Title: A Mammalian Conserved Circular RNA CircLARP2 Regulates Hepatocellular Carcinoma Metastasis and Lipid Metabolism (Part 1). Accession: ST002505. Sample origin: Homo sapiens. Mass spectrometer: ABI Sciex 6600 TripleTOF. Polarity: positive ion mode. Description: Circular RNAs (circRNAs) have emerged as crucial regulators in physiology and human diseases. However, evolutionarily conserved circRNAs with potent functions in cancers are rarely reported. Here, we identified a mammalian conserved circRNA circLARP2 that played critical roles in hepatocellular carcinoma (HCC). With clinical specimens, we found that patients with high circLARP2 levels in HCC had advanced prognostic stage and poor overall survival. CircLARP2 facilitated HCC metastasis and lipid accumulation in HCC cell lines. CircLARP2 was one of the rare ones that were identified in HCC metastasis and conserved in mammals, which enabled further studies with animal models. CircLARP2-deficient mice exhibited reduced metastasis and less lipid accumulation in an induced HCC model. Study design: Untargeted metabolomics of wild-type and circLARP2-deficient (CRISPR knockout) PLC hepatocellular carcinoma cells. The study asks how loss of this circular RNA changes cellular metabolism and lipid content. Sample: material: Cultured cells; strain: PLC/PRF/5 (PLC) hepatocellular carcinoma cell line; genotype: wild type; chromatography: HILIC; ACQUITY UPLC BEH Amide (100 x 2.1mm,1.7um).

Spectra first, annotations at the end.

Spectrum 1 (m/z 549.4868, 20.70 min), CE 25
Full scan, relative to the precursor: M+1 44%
549.486 999 precursor
95.086 195 C7H11+
81.070 149 C6H9+
83.086 143 C6H11+
109.101 128 C8H13+
97.101 115 C7H13+
123.117 88 C9H15+
121.101 82 C9H13+
135.116 82 C10H15+
85.102 80 C6H13+
Spectrum 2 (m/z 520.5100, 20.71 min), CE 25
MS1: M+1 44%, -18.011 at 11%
502.497 999 C34H64NO+
520.509 848 precursor
264.268 699 C18H34N+
280.263 346 C18H34NO+
282.278 103
95.086 72 C7H11+
83.086 72 C6H11+
121.101 67 C9H13+
89.060 62
135.117 58 C10H15+
Spectrum 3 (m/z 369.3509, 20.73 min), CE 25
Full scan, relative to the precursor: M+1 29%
369.350 999 precursor
161.132 205 C12H17+
147.117 181 C11H15+
95.086 151 C7H11+
80.948 140
135.116 135 C10H15+
109.101 118 C8H13+
107.967 100
96.922 88
175.147 83 C13H19+
Spectrum 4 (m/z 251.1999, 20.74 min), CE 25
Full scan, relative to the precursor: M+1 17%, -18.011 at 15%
251.200 999 precursor
233.189 212 C16H25O+
215.179 212 C16H23+
95.086 113 C7H11+
121.101 105 C9H13+
81.070 102 C6H9+
135.080 92 C9H11O+
135.116 85 C10H15+
93.070 79 C7H9+
133.101 75 C10H13+
Spectrum 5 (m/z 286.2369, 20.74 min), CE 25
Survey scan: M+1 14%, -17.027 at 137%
251.200 999 C16H27O2+
269.211 878 C16H29O3+
80.948 254
90.977 237
82.945 180
155.143 173 C10H19O+
223.205 155
226.180 150 C13H24NO2+
233.189 144
141.127 126 C9H17O+

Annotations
1 (549.4868): Composition C35H65O4+; not identified further. Class: Glycerolipids.
2 (520.5100): Ion C34H66NO2+, likely [M+H-H2O]+ of C34H67NO3; structure open. Confidence 0.96.
3 (369.3509): Composition C27H45+; not identified further.
Chance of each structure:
5-beta-cholestan-3-beta,6-beta-diol, CC(C)CCCC(C)C1CCC2C3CC(O)C4CC(O)CCC4(C)C3CCC12C as [M+H-2H2O]+ 0.07
Cholesterol, CC(C)CCCC(C)C1CCC2C3CC=C4CC(O)CCC4(C)C3CCC12C as [M+H-H2O]+ 0.05
something else 0.88
4 (251.1999): Composition C16H27O2+; not identified further. Confidence 1.00.
5 (286.2369): Ion C16H32NO3+, likely [M+NH4]+ of C16H28O3; structure open.
